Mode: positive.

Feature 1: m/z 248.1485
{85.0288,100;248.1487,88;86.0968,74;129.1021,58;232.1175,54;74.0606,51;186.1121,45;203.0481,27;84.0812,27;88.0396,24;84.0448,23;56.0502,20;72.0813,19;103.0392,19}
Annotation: [M+H]+ of CAR 4:0;O, C11H21NO5 (rule-based lipid annotation). RT = 0.3 min.
Fragment ions: 56.0502 C3H6N+; 72.0813 C4H10N+; 74.0606 C3H8NO+; 84.0448 C4H6NO+; 84.0812 C5H10N+; 85.0288 C4H5O2+; 86.0968 C5H12N+; 88.0396 C3H6NO2+; 103.0392 C4H7O3+; 186.1121 C9H16NO3+ (loss of C2H6O2); 232.1175 C10H18NO5+ (loss of CH4); 248.1487 C11H22NO5+ precursor

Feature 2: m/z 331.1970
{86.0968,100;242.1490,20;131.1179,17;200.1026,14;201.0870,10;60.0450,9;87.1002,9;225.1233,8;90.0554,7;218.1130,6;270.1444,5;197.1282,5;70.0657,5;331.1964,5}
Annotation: Ion C14H27N4O5+, likely [M+H]+ of C14H26N4O5; structure open. (p = 0.96). RT = 0.6 min.
Ranked candidates for C14H26N4O5 [M+H]+: Leu-Gln-Ala, CC(C)CC(N)C(=O)NC(CCC(N)=O)C(=O)NC(C)C(=O)O (0.16); Ile-Gln-Ala, CCC(C)C(N)C(=O)NC(CCC(N)=O)C(=O)NC(C)C(=O)O (0.13); not listed (0.71)
Fragment ions: 60.0450 C2H6NO+; 70.0657 C4H8N+; 86.0968 C5H12N+; 90.0554 C3H8NO2+; 131.1179 C6H15N2O+; 197.1282 C10H17N2O2+; 200.1026 C8H14N3O3+; 201.0870 C8H13N2O4+; 218.1130 C8H16N3O4+; 225.1233 C11H17N2O3+; 242.1490 C11H20N3O3+ (loss of C3H7NO2); 270.1444 C12H20N3O4+ (loss of C2H7NO); 331.1964 C14H27N4O5+ precursor

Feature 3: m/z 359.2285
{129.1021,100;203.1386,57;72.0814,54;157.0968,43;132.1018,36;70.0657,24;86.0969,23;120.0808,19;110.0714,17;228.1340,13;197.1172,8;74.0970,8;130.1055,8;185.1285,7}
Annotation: Ion C16H31N4O5+, likely [M+H]+ of C16H30N4O5; structure open. (p = 0.95). RT = 2.4 min.
Ranked candidates for C16H30N4O5 [M+H]+: CCC(C)C(NC(=O)C(C)NC(=O)C(NC(=O)CN)C(C)C)C(=O)O (in silico) (0.13); not listed (0.87)
Fragment ions: 70.0657 C4H8N+; 72.0814 C4H10N+; 74.0970 C4H12N+; 86.0969 C5H12N+; 110.0714 C5H8N3+; 120.0808 C8H10N+; 129.1021 C6H13N2O+; 132.1018 C6H14NO2+; 157.0968 C7H13N2O2+; 185.1285 C9H17N2O2+; 197.1172 C11H17O3+; 203.1386 C9H19N2O3+; 228.1340 C10H18N3O3+

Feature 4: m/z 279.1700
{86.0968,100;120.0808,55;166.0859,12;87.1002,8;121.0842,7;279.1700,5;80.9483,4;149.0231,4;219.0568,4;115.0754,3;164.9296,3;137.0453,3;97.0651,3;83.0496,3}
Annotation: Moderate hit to H-Leu-Phe-OH, N(C(=O)C(N)CC(C)C)C(Cc1ccccc1)C(=O)O; C15H22N2O3 as [M+H]+. The formula is firmer than the structure. Class: Organic acids and derivatives / Carboxylic acids and derivatives. RT = 2.6 min.
Fragment ions: 86.0968 C5H12N+; 97.0651 C6H9O+; 120.0808 C8H10N+; 149.0231 C8H5O3+; 166.0859 C9H12NO2+; 279.1700 C15H23N2O3+ precursor

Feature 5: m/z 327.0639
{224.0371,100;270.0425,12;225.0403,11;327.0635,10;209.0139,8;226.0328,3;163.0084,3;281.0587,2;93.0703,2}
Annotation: Ion C13H15N2O6S+, likely [M+H]+ of C13H14N2O6S; structure open. (p = 0.95). RT = 3.1 min.
Fragment ions: 224.0371 C10H10NO3S+; 270.0425 C11H12NO5S+ (loss of C2H3NO); 327.0635 C13H15N2O6S+ precursor

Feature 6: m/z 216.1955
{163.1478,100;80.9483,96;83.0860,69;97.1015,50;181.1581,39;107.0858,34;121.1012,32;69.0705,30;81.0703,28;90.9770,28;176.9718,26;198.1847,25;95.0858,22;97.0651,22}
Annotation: The ion is C12H26NO2+. (p = 1.00). RT = 3.6 min.
Ranked candidates for C12H25NO2 [M+H]+: 12-hydroxydodecanamide, NC(=O)CCCCCCCCCCCO (0.15); 3-hydroxydodecanamide, CCCCCCCCCC(O)CC(N)=O (0.07); not listed (0.78)
Fragment ions: 69.0705 C5H9+; 81.0703 C6H9+; 83.0860 C6H11+; 95.0858 C7H11+; 97.0651 C6H9O+; 97.1015 C7H13+; 107.0858 C8H11+; 121.1012 C9H13+ (loss of C3H13NO2); 163.1478 C12H19+ (loss of 2 H2O + NH3); 181.1581 C12H21O+ (loss of H2O + NH3); 198.1847 C12H24NO+ (loss of H2O)

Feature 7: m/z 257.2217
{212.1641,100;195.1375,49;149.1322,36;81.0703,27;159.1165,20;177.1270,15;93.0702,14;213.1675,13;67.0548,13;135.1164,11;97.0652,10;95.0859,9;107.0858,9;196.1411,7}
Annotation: The ion is C14H29N2O2+. This ion alone may not settle the call. (p = 0.96). RT = 3.6 min.
Fragment ions: 67.0548 C5H7+; 81.0703 C6H9+; 93.0702 C7H9+; 95.0859 C7H11+; 97.0652 C6H9O+; 107.0858 C8H11+; 135.1164 C10H15+; 149.1322 C11H17+; 212.1641 C12H22NO2+ (loss of C2H7N)

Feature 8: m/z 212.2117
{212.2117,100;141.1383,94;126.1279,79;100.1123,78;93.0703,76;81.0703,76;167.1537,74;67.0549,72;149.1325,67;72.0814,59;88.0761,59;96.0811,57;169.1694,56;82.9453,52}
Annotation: The ion is C12H26N3+. This ion alone may not settle the call. (p = 0.93). RT = 4.2 min.
Fragment ions: 67.0549 C5H7+; 72.0814 C4H10N+; 81.0703 C6H9+; 93.0703 C7H9+; 96.0811 C6H10N+; 100.1123 C6H14N+; 126.1279 C8H16N+ (loss of C4H10N2); 141.1383 C8H17N2+ (loss of C4H9N); 167.1537 C10H19N2+ (loss of C2H7N); 169.1694 C10H21N2+ (loss of C2H5N); 212.2117 C12H26N3+ precursor

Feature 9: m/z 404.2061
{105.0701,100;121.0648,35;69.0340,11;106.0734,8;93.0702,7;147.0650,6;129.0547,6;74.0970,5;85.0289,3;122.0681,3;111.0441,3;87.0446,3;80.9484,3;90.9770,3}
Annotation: Ion C22H30NO6+, likely [M+NH4]+ of C22H26O6; structure open. (p = 0.94). RT = 4.4 min.
Ranked candidates for C22H26O6 [M+NH4]+: Cc1ccc(C2OC3COC(c4ccc(C)cc4)OC3C(C(O)CO)O2)cc1 (0.47); Cc1ccc(C2OCC(C(O)C(O)C3COC(c4ccc(C)cc4)O3)O2)cc1 (0.09); Cc1ccccc1C1OC2COC(c3ccccc3C)OC2C(C(O)CO)O1 (0.04); Cc1ccc(C2OCC(C3OC(c4ccc(C)cc4)OC3C(O)CO)O2)cc1 (0.03); not listed (0.37)
Fragment ions: 69.0340 C4H5O+; 93.0702 C7H9+; 105.0701 C8H9+; 121.0648 C8H9O+; 129.0547 C6H9O3+; 147.0650 C6H11O4+

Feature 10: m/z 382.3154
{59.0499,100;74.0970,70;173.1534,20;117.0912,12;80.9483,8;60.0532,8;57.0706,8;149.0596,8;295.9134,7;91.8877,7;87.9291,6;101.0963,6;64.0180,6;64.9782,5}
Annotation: The ion is C19H44NO6+. Class: Organooxygen compounds. (p = 0.91). RT = 4.8 min.
Fragment ions: 57.0706 C4H9+; 59.0499 C3H7O+; 101.0963 C6H13O+; 117.0912 C6H13O2+; 173.1534 C10H21O2+

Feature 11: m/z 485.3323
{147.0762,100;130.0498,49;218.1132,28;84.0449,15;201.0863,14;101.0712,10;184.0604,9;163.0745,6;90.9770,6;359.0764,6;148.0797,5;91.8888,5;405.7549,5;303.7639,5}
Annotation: Ion C24H45N4O6+, likely [M+H]+ of C24H44N4O6; structure open. Class: Carboxylic acids and derivatives. (p = 0.94). RT = 4.9 min.
Ranked candidates for C24H44N4O6 [M+H]+: CCCCCCCCCCCCCC(=O)NCC(=O)NC(C)C(=O)NC(CCC(N)=O)C(=O)O (0.49); not listed (0.51)
Fragment ions: 84.0449 C4H6NO+; 101.0712 C4H9N2O+; 130.0498 C5H8NO3+; 147.0762 C5H11N2O3+; 163.0745 C10H11O2+; 184.0604 C8H10NO4+; 201.0863 C8H13N2O4+; 218.1132 C8H16N3O4+

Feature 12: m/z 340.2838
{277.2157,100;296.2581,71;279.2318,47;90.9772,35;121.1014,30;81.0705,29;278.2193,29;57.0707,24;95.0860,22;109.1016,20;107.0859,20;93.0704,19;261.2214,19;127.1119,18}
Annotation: The ion is C20H38NO3+. (p = 0.99). RT = 5.7 min.
Fragment ions: 57.0707 C4H9+; 81.0705 C6H9+; 93.0704 C7H9+; 95.0860 C7H11+; 107.0859 C8H11+; 109.1016 C8H13+; 121.1014 C9H13+; 127.1119 C8H15O+; 261.2214 C18H29O+ (loss of C2H9NO2); 277.2157 C18H29O2+ (loss of C2H9NO); 279.2318 C18H31O2+ (loss of C2H7NO); 296.2581 C18H34NO2+ (loss of C2H4O)

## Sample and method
Source: Homo sapiens
MS platform: Q Exactive
Study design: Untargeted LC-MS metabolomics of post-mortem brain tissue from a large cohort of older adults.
Material: brain tissue
Study: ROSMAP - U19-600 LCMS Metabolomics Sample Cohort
